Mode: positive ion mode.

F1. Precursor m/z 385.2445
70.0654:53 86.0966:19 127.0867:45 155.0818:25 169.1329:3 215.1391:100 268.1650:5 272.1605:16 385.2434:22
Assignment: Likely formula C18H32N4O5 ([M+H]+, ion C18H33N4O5+). Likely class: Polypeptides. Retention time: 4.9 min.
Chance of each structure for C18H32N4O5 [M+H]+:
- 11% CC(C)CC(N)C(=O)NCC(=O)N1CCCC1C(=O)NC(C(=O)O)C(C)C (in silico)
- 9% CCC(C)C(N)C(=O)NCC(=O)N1CCCC1C(=O)NC(C(=O)O)C(C)C (in silico)
- 80% other

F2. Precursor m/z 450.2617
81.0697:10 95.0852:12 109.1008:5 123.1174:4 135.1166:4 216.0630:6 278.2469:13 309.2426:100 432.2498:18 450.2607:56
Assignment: lysophosphatidylethanolamine; LPE 16:2; C21H40NO7P; [M+H]+. Retention time: 9.6 min.

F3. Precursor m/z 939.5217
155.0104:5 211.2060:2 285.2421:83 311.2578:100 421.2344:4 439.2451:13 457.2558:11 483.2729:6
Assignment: No annotation. Retention time: 10.8 min.

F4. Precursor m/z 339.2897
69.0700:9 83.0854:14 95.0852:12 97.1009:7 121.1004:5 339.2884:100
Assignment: Composition C21H39O3+; not identified further. Retention time: 12.8 min.

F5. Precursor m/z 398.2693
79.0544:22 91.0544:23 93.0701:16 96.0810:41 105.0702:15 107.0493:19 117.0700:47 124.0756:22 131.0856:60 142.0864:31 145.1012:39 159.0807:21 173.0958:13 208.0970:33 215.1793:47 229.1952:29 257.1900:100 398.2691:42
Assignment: Composition C25H36NO3+; not identified further. Likely class: Carboxylic acids and derivatives. Retention time: 14.2 min.
Chance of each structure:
- 11% CCCCCCCC=CC=CC=CC=CC=CC(=O)NC1=CC(C)(CC)OC1=O as [M+H]+ (in silico)
- 8% Korormicin, CCCCCCCCC1OC1CC=CC=CC(O)CC(=O)NC1=CC(C)(CC)OC1=O as [M+H-2H2O]+
- 81% other

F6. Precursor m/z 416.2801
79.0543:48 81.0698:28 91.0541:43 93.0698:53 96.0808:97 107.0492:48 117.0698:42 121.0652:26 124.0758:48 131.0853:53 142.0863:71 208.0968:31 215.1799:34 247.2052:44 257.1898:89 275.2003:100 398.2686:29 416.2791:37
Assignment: Composition C25H38NO4+; not identified further. Likely class: Carboxylic acids and derivatives. Retention time: 14.3 min.
Chance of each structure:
- 14% Korormicin, CCCCCCCCC1OC1CC=CC=CC(O)CC(=O)NC1=CC(C)(CC)OC1=O as [M+H-H2O]+
- 4% CCCCCCCCC1OC1CC=CC=CC=CC(=O)NC1=CC(C)(CC)OC1=O as [M+H]+ (in silico)
- 82% other

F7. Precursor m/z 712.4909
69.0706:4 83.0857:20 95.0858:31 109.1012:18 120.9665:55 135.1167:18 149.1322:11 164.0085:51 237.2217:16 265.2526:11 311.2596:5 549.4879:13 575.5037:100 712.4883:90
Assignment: Likely formula C37H72NO8P ([M+Na]+, ion C37H72NNaO8P+). Likely class: Glycerophospholipids. Retention time: 15.6 min.

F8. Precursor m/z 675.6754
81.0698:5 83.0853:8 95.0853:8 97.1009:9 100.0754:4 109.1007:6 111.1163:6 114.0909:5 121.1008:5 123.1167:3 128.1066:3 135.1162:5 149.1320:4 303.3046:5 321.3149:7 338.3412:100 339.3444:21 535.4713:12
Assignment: Composition C44H87N2O2+; not identified further. Likely class: Fatty Acyls. Retention time: 18.9 min.

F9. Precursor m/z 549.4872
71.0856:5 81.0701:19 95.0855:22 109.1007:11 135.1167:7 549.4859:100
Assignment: Best ion formula, uncertain: C35H65O4+. Retention time: 19.9 min.

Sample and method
Source: Pseudoalteromonas
Mass spectrometer: impact II
Study design: Bacteria isolated from Scleractinia corals were cultured on agar or in broth and extracted, either wet or lyophilized. Extracts were tested for activity against pathogenic Vibrio, relevant to Stony Coral Tissue Loss Disease. Media, solvent and LC-MS blanks are included.
Preparation in this study: Cultures on agar or in broth extracted with 2:2:1 MeOH:EtOAc:H2O, wet or lyophilized; LC-MS/MS on a Bruker impact II QTOF.
Strain: McH1-7
Extract: Lyophilized
Medium: broth
Data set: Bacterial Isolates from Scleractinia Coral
